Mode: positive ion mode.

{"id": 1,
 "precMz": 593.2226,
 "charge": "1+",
 "peaks": [[345.1692,10000,"C20H25O5+"],[315.1585,2920,"C19H23O4+"],[299.1640,1495,"C19H23O3+"],[297.1483,1294,"C19H21O3+"],[327.1584,1282,"C20H23O4+"],[259.0952,500],[281.1525,345],[241.1217,215],[309.1489,215]]}
ID: Ion C29H37O13+, likely [M+H]+ of C29H36O13; structure open. Confidence 0.92. Elutes at 5.2 min.

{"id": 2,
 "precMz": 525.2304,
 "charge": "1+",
 "peaks": [[525.2310,10000,"C24H38NaO11+ precursor"],[289.0525,9263,"C9H14NaO9+"],[507.2194,3347,"C24H36NaO10+ loss of H2O"],[481.2407,2267,"C23H38NaO9+ loss of CO2"],[287.0373,1184,"C9H12NaO9+"],[259.1672,1116,"C15H24NaO2+"],[463.2288,1115],[245.0631,866,"C8H14NaO7+"],[261.1835,771,"C15H26NaO2+"],[277.1783,690,"C15H26NaO3+"],[289.0832,600],[439.2334,460,"C23H35O8+ loss of CH3NaO3"],[349.0034,379],[203.0529,353],[206.9002,321],[114.9024,296],[65.0008,274]]}
ID: Ion C24H38NaO11+, likely [M+Na]+ of C24H38O11; structure open. Confidence 0.93. Elutes at 5.2 min.

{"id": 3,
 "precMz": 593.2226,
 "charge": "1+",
 "peaks": [[345.1690,10000,"C20H25O5+"],[315.1585,2957,"C19H23O4+"],[299.1636,1753,"C19H23O3+"],[297.1480,1498,"C19H21O3+"],[327.1584,1180,"C20H23O4+"],[259.0957,486],[281.1536,418,"C19H21O2+"],[309.1486,243],[241.1220,229]]}
ID: Composition C29H37O13+; not identified further. Confidence 0.98. Elutes at 5.2 min.

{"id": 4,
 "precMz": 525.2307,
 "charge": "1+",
 "peaks": [[289.0526,10000,"C9H14NaO9+"],[525.2314,6445,"C24H38NaO11+ precursor"],[481.2415,1299,"C23H38NaO9+ loss of CO2"],[287.0368,947,"C9H12NaO9+"],[259.1675,769,"C15H24NaO2+"],[245.0627,746,"C8H14NaO7+"],[277.1782,434,"C15H26NaO3+"],[261.1813,230]]}
ID: Ion C24H38NaO11+, likely [M+Na]+ of C24H38O11; structure open. Confidence 0.95. Elutes at 5.3 min.

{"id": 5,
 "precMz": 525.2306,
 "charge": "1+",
 "peaks": [[289.0526,10000,"C9H14NaO9+"],[525.2303,7173,"C24H38NaO11+ precursor"],[507.2191,1422,"C24H36NaO10+ loss of H2O"],[481.2405,1364,"C23H38NaO9+ loss of CO2"],[287.0369,1193,"C9H12NaO9+"],[245.0626,958,"C8H14NaO7+"],[259.1662,858,"C15H24NaO2+"],[261.1831,590,"C15H26NaO2+"],[439.2307,432,"C21H36NaO8+ loss of C3H2O3"],[243.0470,283],[277.1769,281],[463.2289,264]]}
ID: Ion C24H38NaO11+, likely [M+Na]+ of C24H38O11; structure open. Confidence 0.95. Elutes at 5.2 min.

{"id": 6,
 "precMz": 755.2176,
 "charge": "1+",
 "peaks": [[147.0438,10000,"C9H7O2+"],[327.0857,5615,"C18H15O6+"],[351.0861,3450,"C20H15O6+"],[297.0756,2488,"C17H13O5+"],[429.1182,2305,"C22H21O9+"],[447.1282,2111,"C22H23O10+"],[381.0956,2064],[411.1083,1746,"C22H19O8+"],[393.0965,1514,"C22H17O7+"],[291.0861,987,"C15H15O6+"],[375.0833,505],[177.0535,460],[165.0547,431,"C9H9O3+"],[363.0866,362],[285.0750,323],[252.7479,289],[704.7148,279],[107.8875,243],[133.0855,223],[53.9729,216]]}
ID: Ion C37H39O17+, likely [M+H]+ of C37H38O17; structure open. Confidence 0.99. Elutes at 5.3 min.
Candidates for C37H38O17 [M+H]+, with the chance of each: COc1cc2oc(-c3ccc(O)cc3)cc(=O)c2c(O)c1C1OC(CO)C(O)C(O)C1OC1OC(COC(=O)C=Cc2ccc(O)cc2)C(O)C(O)C1O 18%; other 82%

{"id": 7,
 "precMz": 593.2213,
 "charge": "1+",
 "peaks": [[345.1690,10000,"C20H25O5+"],[315.1586,3467,"C19H23O4+"],[297.1471,1981],[299.1626,1670],[327.1587,1406,"C20H23O4+"],[259.0964,1232,"C15H15O4+"],[345.0986,564],[241.1220,496,"C16H17O2+"],[337.0499,472],[299.1331,405,"C11H23O9+"],[579.6656,388],[112.1174,353]]}
ID: Ion C29H37O13+, likely [M+H]+ of C29H36O13; structure open. Confidence 0.91. Elutes at 5.3 min.

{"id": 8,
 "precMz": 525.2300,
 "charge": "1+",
 "peaks": [[289.0526,10000,"C9H14NaO9+"],[525.2286,4495,"C24H38NaO11+ precursor"],[287.0376,886,"C9H12NaO9+"],[245.0634,755,"C8H14NaO7+"],[481.2427,745,"C23H38NaO9+ loss of CO2"],[259.1667,649,"C15H24NaO2+"],[507.2170,320]]}
ID: Ion C24H38NaO11+, likely [M+Na]+ of C24H38O11; structure open. Confidence 0.94. Elutes at 5.3 min.

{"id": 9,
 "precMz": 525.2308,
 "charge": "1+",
 "peaks": [[525.2311,10000,"C24H38NaO11+ precursor"],[289.0526,8477,"C9H14NaO9+"],[481.2404,3113,"C23H38NaO9+ loss of CO2"],[287.0369,1577,"C9H12NaO9+"],[277.1770,1571,"C15H26NaO3+"],[261.1821,1418,"C15H26NaO2+"],[259.1664,980,"C15H24NaO2+"],[245.0625,771,"C8H14NaO7+"],[439.2293,443],[243.0475,294],[507.2203,248]]}
ID: Ion C24H38NaO11+, likely [M+Na]+ of C24H38O11; structure open. Confidence 0.95. Elutes at 5.3 min.

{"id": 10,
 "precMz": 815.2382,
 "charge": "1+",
 "peaks": [[207.0649,10000,"C11H11O4+"],[327.0853,7524],[351.0825,3149],[429.1185,2474,"C22H21O9+"],[297.0758,2449,"C17H13O5+"],[393.0960,2322],[447.1284,2006,"C22H23O10+"],[411.1066,1910,"C22H19O8+"],[381.0959,1874],[175.0387,1796,"C10H7O3+"],[327.1231,671,"C19H19O5+"],[375.0848,666],[649.6304,521],[792.4321,498],[83.9858,412],[100.1145,375]]}
ID: Ion C39H43O19+, likely [M+H]+ of C39H42O19; structure open. Confidence 0.99. Elutes at 5.2 min.
Candidates for C39H42O19 [M+H]+, with the chance of each: Spinosin 6'''-(E)-sinapoyl ester, COc1cc(C=CC(=O)OCC2OC(OC3C(c4c(OC)cc5oc(-c6ccc(O)cc6)cc(=O)c5c4O)OC(CO)C(O)C3O)C(O)C(O)C2O)cc(OC)c1O 24%; other 76%

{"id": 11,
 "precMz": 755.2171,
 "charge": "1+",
 "peaks": [[147.0437,10000,"C9H7O2+"],[327.0858,5142,"C18H15O6+"],[351.0852,3079],[429.1192,2310,"C22H21O9+"],[297.0753,2019,"C17H13O5+"],[381.0943,1754],[447.1283,1642,"C22H23O10+"],[411.1066,1610],[393.0961,1473,"C22H17O7+"],[291.0857,1109,"C15H15O6+"],[365.1017,430,"C21H17O6+"],[285.0743,405],[363.0852,389],[455.9066,358],[468.4335,337],[119.0506,293],[86.9916,264]]}
ID: Ion C37H39O17+, likely [M+H]+ of C37H38O17; structure open. Confidence 0.99. Elutes at 5.3 min.
Candidates for C37H38O17 [M+H]+, with the chance of each: COc1cc2oc(-c3ccc(O)cc3)cc(=O)c2c(O)c1C1OC(CO)C(O)C(O)C1OC1OC(COC(=O)C=Cc2ccc(O)cc2)C(O)C(O)C1O 18%; other 82%

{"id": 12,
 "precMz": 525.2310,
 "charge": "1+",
 "peaks": [[525.2287,10000,"C24H38NaO11+ precursor"],[289.0524,8364,"C9H14NaO9+"],[481.2398,1698],[507.2188,964],[259.1665,511,"C15H24NaO2+"],[287.0369,486,"C9H12NaO9+"],[245.0631,481,"C8H14NaO7+"],[261.1827,407,"C15H26NaO2+"],[277.1760,280],[439.2296,269],[463.2281,214]]}
ID: Ion C24H38NaO11+, likely [M+Na]+ of C24H38O11; structure open. Confidence 0.95. Elutes at 5.4 min.

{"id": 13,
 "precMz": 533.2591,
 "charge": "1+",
 "peaks": [[191.1428,10000,"C13H19O+"],[85.0288,5518,"C4H5O2+"],[145.0492,4714,"C6H9O4+"],[533.2579,2798,"C25H41O12+ precursor"],[127.0391,2386,"C6H7O3+"],[165.1273,2059,"C11H17O+"],[193.1586,1599,"C13H21O+"],[97.0288,1508,"C5H5O2+"],[209.1538,1493,"C13H21O2+"],[135.0804,1472,"C9H11O+"],[371.2052,1169],[91.0396,511,"C3H7O3+"],[69.0341,472,"C4H5O+"],[353.1973,417],[135.1170,386],[163.0605,356],[123.0809,356],[381.1432,354],[189.0762,336],[207.1389,331],[109.0286,316],[430.3647,296],[346.6657,295],[157.9775,272],[358.8360,271],[323.2807,263]]}
ID: Composition C25H41O12+; not identified further. Confidence 0.98. Elutes at 5.4 min.

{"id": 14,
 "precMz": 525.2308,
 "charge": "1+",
 "peaks": [[289.0525,10000,"C9H14NaO9+"],[525.2308,6167,"C24H38NaO11+ precursor"],[481.2405,1469,"C23H38NaO9+ loss of CO2"],[287.0367,908,"C9H12NaO9+"],[259.1665,774,"C15H24NaO2+"],[245.0628,744,"C8H14NaO7+"],[277.1771,555,"C15H26NaO3+"],[261.1820,505,"C15H26NaO2+"]]}
ID: Ion C24H38NaO11+, likely [M+Na]+ of C24H38O11; structure open. Confidence 0.95. Elutes at 5.3 min.

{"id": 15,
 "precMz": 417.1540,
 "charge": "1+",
 "peaks": [[167.0700,10000,"C9H11O3+"],[181.0491,8364,"C9H9O4+"],[191.0696,3459,"C11H11O3+"],[417.1538,3320,"C22H25O8+ precursor"],[387.1419,1880],[233.0804,1840,"C13H13O4+ loss of C9H12O4"],[173.0595,1422,"C11H9O2+"],[205.0859,768,"C12H13O3+"],[235.0963,761,"C13H15O4+ loss of C9H10O4"],[399.1469,340],[381.1306,318],[344.1260,309],[219.1013,307],[107.0493,275],[207.0654,234],[267.1029,233]]}
ID: Composition C22H25O8+; not identified further. Confidence 1.00. Elutes at 5.2 min.

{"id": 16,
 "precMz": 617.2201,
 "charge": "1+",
 "peaks": [[617.2192,10000,"C29H38NaO13+ precursor"],[573.2298,6401,"C28H38NaO11+ loss of CO2"],[369.1679,2537,"C20H26NaO5+"],[531.2187,1586],[337.0718,523,"C19H13O6+"],[337.0364,498],[308.0340,229]]}
ID: Ion C29H38NaO13+, likely [M+Na]+ of C29H38O13; structure open. Confidence 0.99. Elutes at 5.3 min.

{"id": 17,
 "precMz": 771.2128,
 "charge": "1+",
 "peaks": [[207.0649,10000,"C11H11O4+"],[421.0917,2510,"C23H17O8+"],[493.1117,2208],[175.0388,2117,"C10H7O3+"],[427.1031,1733,"C22H19O9+"],[379.0815,1627,"C21H15O7+"],[511.1216,1345],[337.0697,1293],[391.0803,1276],[445.1138,1255,"C22H21O10+"],[409.0916,1223,"C22H17O8+"],[457.1132,1017,"C23H21O10+"],[469.1127,869,"C24H21O10+"],[355.0815,867,"C19H15O7+"],[451.1002,790],[475.1018,738,"C26H19O9+"],[403.0815,555,"C23H15O7+"],[313.0690,477],[307.0611,462,"C18H11O5+"],[547.1433,427],[433.0956,415],[529.1295,401],[397.0911,338],[325.0722,313],[349.0712,306],[367.0803,284],[481.1142,259],[439.1030,242],[489.3019,220],[119.0489,209],[298.6795,203],[242.8266,201]]}
ID: Composition C37H39O18+; not identified further. Confidence 1.00. Elutes at 5.2 min.

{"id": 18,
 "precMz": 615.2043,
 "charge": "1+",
 "peaks": [[615.2037,10000,"C29H36NaO13+ precursor"],[571.2145,4280,"C28H36NaO11+ loss of CO2"],[367.1511,3918,"C20H24NaO5+"],[529.2019,812],[523.1908,707],[508.1715,270],[541.2048,267,"C27H34NaO10+ loss of C2H2O3"],[337.1404,246,"C19H22NaO4+"],[585.1949,208,"C28H34NaO12+ loss of CH2O"],[345.1687,207],[567.1837,168],[349.1437,166],[271.0402,163],[315.1599,112],[361.3036,110],[72.0595,88]]}
ID: Ion C29H36NaO13+, likely [M+Na]+ of C29H36O13; structure open. Confidence 0.92. Elutes at 5.2 min.

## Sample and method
Sample origin: Thunbergia battiscombei
Instrument: Orbitrap Fusion
Setting: botanical garden, adult live plants
Material: stem
Study: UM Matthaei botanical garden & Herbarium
